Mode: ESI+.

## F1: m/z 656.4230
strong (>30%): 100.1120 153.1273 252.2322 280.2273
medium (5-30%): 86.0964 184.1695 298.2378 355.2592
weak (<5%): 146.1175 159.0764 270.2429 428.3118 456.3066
C32H58N5O9+; most likely C32H57N5O9 as [M+H]+. No structure assigned. Class: Peptidomimetics. (p = 1.00). RT = 10.3 min.
Peak formulas, by exact mass: m/z 86.0964 C5H12N+; m/z 100.1120 C6H14N+; m/z 146.1175 C7H16NO2+; m/z 153.1273 C10H17O+; m/z 184.1695 C11H22NO+; m/z 252.2322 C16H30NO+; m/z 270.2429 C16H32NO2+; m/z 280.2273 C17H30NO2+; m/z 298.2378 C17H32NO3+; m/z 355.2592 C19H35N2O4+; m/z 428.3118 C22H42N3O5+
Candidates for C32H57N5O9 [M+H]+, with the chance of each: Globomycin, CCCCCCC1OC(=O)CN=C(O)C(C(C)O)N=C(O)C(CO)N=C(O)C(C(C)CC)N=C(O)C(CC(C)C)N(C)C(=O)C1C: 0.11; something else: 0.89

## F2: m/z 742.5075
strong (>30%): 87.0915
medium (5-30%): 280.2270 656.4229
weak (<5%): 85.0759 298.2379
No annotation. RT = 10.4 min

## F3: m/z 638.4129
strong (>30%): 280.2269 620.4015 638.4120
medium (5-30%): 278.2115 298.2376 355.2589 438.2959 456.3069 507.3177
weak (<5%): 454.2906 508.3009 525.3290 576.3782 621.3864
Composition C32H56N5O8+; not identified further. Another ion of the same compound would help confirm this. (p = 0.94). RT = 10.4 min.
Peak formulas, by exact mass: m/z 278.2115 C17H28NO2+; m/z 280.2269 C17H30NO2+; m/z 298.2376 C17H32NO3+; m/z 355.2589 C19H35N2O4+; m/z 438.2959 C23H40N3O5+; m/z 454.2906 C23H40N3O6+ (loss of C9H16N2O2); m/z 456.3069 C23H42N3O6+ (loss of C9H14N2O2); m/z 507.3177 C26H43N4O6+ (loss of C6H13NO2); m/z 508.3009 C26H42N3O7+ (loss of C6H14N2O); m/z 620.4015 C32H54N5O7+ (loss of H2O); m/z 621.3864 C32H53N4O8+ (loss of NH3); m/z 638.4120 C32H56N5O8+ precursor

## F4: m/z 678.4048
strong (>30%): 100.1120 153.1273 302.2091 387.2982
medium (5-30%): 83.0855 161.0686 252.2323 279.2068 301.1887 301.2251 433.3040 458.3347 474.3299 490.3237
C32H57N5NaO9+; most likely C32H57N5O9 as [M+Na]+. No structure assigned. Class: Peptidomimetics. (p = 0.97). RT = 10.5 min.
Peak formulas, by exact mass: m/z 83.0855 C6H11+; m/z 100.1120 C6H14N+; m/z 153.1273 C10H17O+; m/z 161.0686 C7H10N2NaO+; m/z 252.2323 C16H30NO+; m/z 301.1887 C16H26N2NaO2+; m/z 301.2251 C17H30N2NaO+; m/z 302.2091 C17H29NNaO2+; m/z 387.2982 C22H40N2NaO2+
Candidates for C32H57N5O9 [M+Na]+, with the chance of each: Globomycin, CCCCCCC1OC(=O)CN=C(O)C(C(C)O)N=C(O)C(CO)N=C(O)C(C(C)CC)N=C(O)C(CC(C)C)N(C)C(=O)C1C: 0.25; something else: 0.75

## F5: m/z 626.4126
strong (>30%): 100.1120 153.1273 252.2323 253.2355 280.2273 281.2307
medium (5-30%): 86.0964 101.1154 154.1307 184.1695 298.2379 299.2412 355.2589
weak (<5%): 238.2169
C31H56N5O8+; most likely C31H55N5O8 as [M+H]+. No structure assigned. (p = 0.97). RT = 10.5 min.
Peak formulas, by exact mass: m/z 86.0964 C5H12N+; m/z 100.1120 C6H14N+; m/z 153.1273 C10H17O+; m/z 184.1695 C11H22NO+; m/z 238.2169 C15H28NO+; m/z 252.2323 C16H30NO+; m/z 280.2273 C17H30NO2+; m/z 298.2379 C17H32NO3+; m/z 355.2589 C19H35N2O4+

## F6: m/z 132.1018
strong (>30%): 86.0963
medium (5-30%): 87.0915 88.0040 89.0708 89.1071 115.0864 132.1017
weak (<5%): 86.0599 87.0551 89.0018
C6H14NO2+; most likely C6H13NO2 as [M+H]+. No structure assigned. Class: Carboxylic acids and derivatives. (p = 0.95). RT = 11.0 min.
Peak formulas, by exact mass: m/z 86.0599 C4H8NO+ (loss of C2H6O); m/z 86.0963 C5H12N+ (loss of CH2O2); m/z 132.1017 C6H14NO2+ precursor
Candidates for C6H13NO2 [M+H]+, with the chance of each: Leucine, CC(C)CC(N)C(=O)O: 0.06; Isoleucine, CCC(C)C(N)C(=O)O: 0.06; Norleucine, CCCCC(N)C(=O)O: 0.04; something else: 0.84

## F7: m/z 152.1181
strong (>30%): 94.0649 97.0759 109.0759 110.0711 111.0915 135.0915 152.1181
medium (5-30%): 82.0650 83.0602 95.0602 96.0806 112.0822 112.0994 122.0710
Composition C8H14N3+; not identified further. (p = 0.99). RT = 11.1 min.
Peak formulas, by exact mass: m/z 82.0650 C5H8N+ (loss of C3H6N2); m/z 83.0602 C4H7N2+ (loss of C4H7N); m/z 94.0649 C6H8N+ (loss of C2H6N2); m/z 95.0602 C5H7N2+ (loss of C3H7N); m/z 96.0806 C6H10N+ (loss of C2H4N2); m/z 97.0759 C5H9N2+ (loss of C3H5N); m/z 109.0759 C6H9N2+ (loss of C2H5N); m/z 110.0711 C5H8N3+ (loss of C3H6); m/z 111.0915 C6H11N2+ (loss of C2H3N); m/z 122.0710 C6H8N3+ (loss of C2H6); m/z 135.0915 C8H11N2+ (loss of NH3); m/z 152.1181 C8H14N3+ precursor

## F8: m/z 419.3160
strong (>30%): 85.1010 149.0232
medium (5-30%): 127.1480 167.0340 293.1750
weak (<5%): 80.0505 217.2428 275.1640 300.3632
Composition C26H43O4+; not identified further. Class: Benzene and substituted derivatives. (p = 0.99). RT = 11.2 min.
Peak formulas, by exact mass: m/z 85.1010 C6H13+; m/z 127.1480 C9H19+; m/z 149.0232 C8H5O3+; m/z 167.0340 C8H7O4+; m/z 293.1750 C17H25O4+ (loss of C9H18)

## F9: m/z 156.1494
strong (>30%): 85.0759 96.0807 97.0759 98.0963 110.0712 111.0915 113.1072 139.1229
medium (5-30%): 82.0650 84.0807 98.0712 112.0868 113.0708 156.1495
C8H18N3+; most likely C8H17N3 as [M+H]+. No structure assigned. (p = 0.78). RT = 11.2 min.
Peak formulas, by exact mass: m/z 82.0650 C5H8N+ (loss of C3H10N2); m/z 84.0807 C5H10N+ (loss of C3H8N2); m/z 85.0759 C4H9N2+ (loss of C4H9N); m/z 96.0807 C6H10N+ (loss of C2H8N2); m/z 97.0759 C5H9N2+ (loss of C3H9N); m/z 98.0712 C4H8N3+ (loss of C4H10); m/z 98.0963 C6H12N+ (loss of C2H6N2); m/z 111.0915 C6H11N2+ (loss of C2H7N); m/z 112.0868 C5H10N3+ (loss of C3H8); m/z 113.1072 C6H13N2+ (loss of C2H5N); m/z 139.1229 C8H15N2+ (loss of NH3); m/z 156.1495 C8H18N3+ precursor

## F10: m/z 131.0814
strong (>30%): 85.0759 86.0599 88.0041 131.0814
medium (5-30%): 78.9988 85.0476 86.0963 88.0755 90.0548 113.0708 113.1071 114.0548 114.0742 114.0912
Composition C5H11N2O2+; not identified further. (p = 0.97). RT = 11.3 min.
Peak formulas, by exact mass: m/z 85.0759 C4H9N2+ (loss of CH2O2); m/z 86.0599 C4H8NO+ (loss of CH3NO); m/z 88.0755 C4H10NO+ (loss of HNCO); m/z 90.0548 C3H8NO2+ (loss of C2H3N); m/z 113.0708 C5H9N2O+ (loss of H2O); m/z 114.0548 C5H8NO2+ (loss of NH3); m/z 131.0814 C5H11N2O2+ precursor

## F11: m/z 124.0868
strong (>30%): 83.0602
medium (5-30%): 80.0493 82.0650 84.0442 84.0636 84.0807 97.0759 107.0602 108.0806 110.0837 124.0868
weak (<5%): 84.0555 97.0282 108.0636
Composition C6H10N3+; not identified further. (p = 1.00). RT = 11.4 min.
Peak formulas, by exact mass: m/z 80.0493 C5H6N+ (loss of CH4N2); m/z 82.0650 C5H8N+ (loss of CH2N2); m/z 83.0602 C4H7N2+ (loss of C2H3N); m/z 84.0807 C5H10N+ (loss of CN2); m/z 97.0759 C5H9N2+ (loss of HCN); m/z 107.0602 C6H7N2+ (loss of NH3); m/z 124.0868 C6H10N3+ precursor

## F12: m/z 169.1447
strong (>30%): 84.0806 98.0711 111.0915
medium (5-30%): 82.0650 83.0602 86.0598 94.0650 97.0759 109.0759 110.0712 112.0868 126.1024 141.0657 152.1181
Composition C8H17N4+; not identified further. (p = 0.99). RT = 11.5 min.
Peak formulas, by exact mass: m/z 82.0650 C5H8N+ (loss of C3H9N3); m/z 83.0602 C4H7N2+ (loss of C4H10N2); m/z 84.0806 C5H10N+ (loss of C3H7N3); m/z 94.0650 C6H8N+ (loss of C2H9N3); m/z 97.0759 C5H9N2+ (loss of C3H8N2); m/z 98.0711 C4H8N3+ (loss of C4H9N); m/z 109.0759 C6H9N2+ (loss of C2H8N2); m/z 110.0712 C5H8N3+ (loss of C3H9N); m/z 111.0915 C6H11N2+ (loss of C2H6N2); m/z 112.0868 C5H10N3+ (loss of C3H7N); m/z 126.1024 C6H12N3+ (loss of C2H5N); m/z 152.1181 C8H14N3+ (loss of NH3)

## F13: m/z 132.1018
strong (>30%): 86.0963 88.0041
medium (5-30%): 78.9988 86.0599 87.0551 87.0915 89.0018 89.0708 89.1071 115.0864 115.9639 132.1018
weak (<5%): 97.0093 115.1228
C6H14NO2+; most likely C6H13NO2 as [M+H]+. No structure assigned. Class: Carboxylic acids and derivatives. (p = 0.94). RT = 11.7 min.
Peak formulas, by exact mass: m/z 86.0599 C4H8NO+ (loss of C2H6O); m/z 86.0963 C5H12N+ (loss of CH2O2); m/z 132.1018 C6H14NO2+ precursor
Candidates for C6H13NO2 [M+H]+, with the chance of each: Leucine, CC(C)CC(N)C(=O)O: 0.06; Isoleucine, CCC(C)C(N)C(=O)O: 0.06; Norleucine, CCCCC(N)C(=O)O: 0.04; something else: 0.84

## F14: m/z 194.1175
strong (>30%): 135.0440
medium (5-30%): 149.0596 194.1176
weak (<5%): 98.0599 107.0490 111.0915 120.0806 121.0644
Composition C11H16NO2+; not identified further. (p = 0.99). RT = 12.2 min.
Peak formulas, by exact mass: m/z 107.0490 C7H7O+ (loss of C4H9NO); m/z 135.0440 C8H7O2+ (loss of C3H9N); m/z 149.0596 C9H9O2+ (loss of C2H7N); m/z 194.1176 C11H16NO2+ precursor

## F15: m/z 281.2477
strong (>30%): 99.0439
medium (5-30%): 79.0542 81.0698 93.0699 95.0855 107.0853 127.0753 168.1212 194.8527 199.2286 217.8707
Composition C18H33O2+; not identified further. (p = 0.99). RT = 12.3 min.
Peak formulas, by exact mass: m/z 79.0542 C6H7+; m/z 81.0698 C6H9+; m/z 93.0699 C7H9+ (loss of C11H24O2); m/z 95.0855 C7H11+ (loss of C11H22O2); m/z 99.0439 C5H7O2+ (loss of C13H26); m/z 107.0853 C8H11+ (loss of C10H22O2); m/z 127.0753 C7H11O2+ (loss of C11H22)

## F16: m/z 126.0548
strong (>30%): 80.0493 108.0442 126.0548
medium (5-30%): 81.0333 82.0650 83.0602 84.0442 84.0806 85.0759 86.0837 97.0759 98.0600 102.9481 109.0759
C6H8NO2+; most likely C6H7NO2 as [M+H]+. No structure assigned. (p = 0.92). RT = 12.4 min.
Peak formulas, by exact mass: m/z 80.0493 C5H6N+ (loss of CH2O2); m/z 81.0333 C5H5O+ (loss of CH3NO); m/z 82.0650 C5H8N+ (loss of CO2); m/z 84.0442 C4H6NO+ (loss of C2H2O); m/z 98.0600 C5H8NO+ (loss of CO); m/z 108.0442 C6H6NO+ (loss of H2O); m/z 126.0548 C6H8NO2+ precursor
Candidates for C6H7NO2 [M+H]+, with the chance of each: 4-Aminocatechol, Nc1ccc(O)c(O)c1: 0.08; 4-iminocyclohexa-1,5-diene-1,3-diol, N=C1C=CC(O)=CC1O: 0.04; something else: 0.88

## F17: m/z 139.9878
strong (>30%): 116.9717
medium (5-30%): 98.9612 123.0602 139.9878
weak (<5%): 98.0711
Unknown. RT = 12.4 min

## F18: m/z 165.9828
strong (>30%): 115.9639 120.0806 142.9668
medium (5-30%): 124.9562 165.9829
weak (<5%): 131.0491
Not annotated. RT = 12.6 min

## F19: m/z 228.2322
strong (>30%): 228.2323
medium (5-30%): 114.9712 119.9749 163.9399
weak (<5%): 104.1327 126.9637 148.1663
No confident match or formula. RT = 12.6 min

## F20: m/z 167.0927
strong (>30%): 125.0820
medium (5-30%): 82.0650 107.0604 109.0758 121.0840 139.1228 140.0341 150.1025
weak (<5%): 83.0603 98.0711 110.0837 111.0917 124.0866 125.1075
C7H11N4O+; most likely C7H10N4O as [M+H]+. No structure assigned. Class: Organonitrogen compounds. (p = 0.90). RT = 13.3 min.
Peak formulas, by exact mass: m/z 82.0650 C5H8N+ (loss of C2H3N3O); m/z 107.0604 C6H7N2+ (loss of CH4N2O); m/z 109.0758 C6H9N2+ (loss of CH2N2O); m/z 111.0917 C6H11N2+ (loss of CN2O); m/z 124.0866 C6H10N3+ (loss of HNCO); m/z 125.0820 C5H9N4+ (loss of C2H2O)
Candidates for C7H10N4O [M+H]+, with the chance of each: CC(=O)Nc1nc(C)nc(C)n1 (in silico): 0.06; CC(=O)Nc1nnc(C)c(C)n1 (in silico): 0.05; N-[6-(methylamino)pyrimidin-4-yl]acetamide, CNc1cc(NC(C)=O)ncn1: 0.04; something else: 0.85

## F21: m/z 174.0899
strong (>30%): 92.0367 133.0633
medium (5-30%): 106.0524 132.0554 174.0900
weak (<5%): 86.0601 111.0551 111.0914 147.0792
No annotation. RT = 13.4 min

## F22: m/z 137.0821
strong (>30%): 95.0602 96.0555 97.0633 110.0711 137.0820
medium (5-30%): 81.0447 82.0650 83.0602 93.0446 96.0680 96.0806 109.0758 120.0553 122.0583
Composition C6H9N4+; not identified further. (p = 1.00). RT = 13.5 min.
Peak formulas, by exact mass: m/z 81.0447 C4H5N2+ (loss of C2H4N2); m/z 82.0650 C5H8N+ (loss of CHN3); m/z 83.0602 C4H7N2+ (loss of C2H2N2); m/z 93.0446 C5H5N2+ (loss of CH4N2); m/z 95.0602 C5H7N2+ (loss of CH2N2); m/z 96.0555 C4H6N3+ (loss of C2H3N); m/z 110.0711 C5H8N3+ (loss of HCN); m/z 120.0553 C6H6N3+ (loss of NH3); m/z 137.0820 C6H9N4+ precursor

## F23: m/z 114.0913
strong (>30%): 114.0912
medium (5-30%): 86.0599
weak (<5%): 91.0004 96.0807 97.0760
C6H12NO+; most likely C6H11NO as [M+H]+. No structure assigned. (p = 0.91). RT = 13.7 min.
Peak formulas, by exact mass: m/z 86.0599 C4H8NO+ (loss of C2H4); m/z 96.0807 C6H10N+ (loss of H2O); m/z 114.0912 C6H12NO+ precursor
Candidates for C6H11NO [M+H]+, with the chance of each: 1-Ethyl-2-pyrrolidinone, CCN1CCCC1=O: 0.23; something else: 0.77

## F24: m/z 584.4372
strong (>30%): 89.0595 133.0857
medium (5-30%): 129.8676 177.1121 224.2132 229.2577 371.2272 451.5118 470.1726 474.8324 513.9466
C29H62NO10+; most likely C29H58O10 as [M+NH4]+. No structure assigned. (p = 0.95). RT = 13.8 min.
Peak formulas, by exact mass: m/z 89.0595 C4H9O2+; m/z 133.0857 C6H13O3+; m/z 177.1121 C8H17O4+; m/z 371.2272 C16H35O9+
Candidates for C29H58O10 [M+NH4]+, with the chance of each: CCCCCCCCCCCCC(=O)OCCOCCOCCOCCOCCOCCOCCOCCO (in silico): 0.11; something else: 0.89

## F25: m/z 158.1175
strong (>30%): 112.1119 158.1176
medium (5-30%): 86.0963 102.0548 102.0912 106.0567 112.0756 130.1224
C8H16NO2+; most likely C8H15NO2 as [M+H]+. No structure assigned. Class: Carboxylic acids and derivatives. (p = 0.81). RT = 14.0 min.
Peak formulas, by exact mass: m/z 86.0963 C5H12N+ (loss of C3H4O2); m/z 102.0548 C4H8NO2+ (loss of C4H8); m/z 102.0912 C5H12NO+ (loss of C3H4O); m/z 112.0756 C6H10NO+ (loss of C2H6O); m/z 112.1119 C7H14N+ (loss of CH2O2); m/z 130.1224 C7H16NO+ (loss of CO); m/z 158.1176 C8H16NO2+ precursor

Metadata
Acquired on: Orbitrap Fusion
Material: globomycin standard
Run type: standard
Method: positive mode, Orbitrap Fusion
Project: Globomycin standard mass spectrums positive and negative mode MS and MS/MS
Tags: Globomycin standard
MassIVE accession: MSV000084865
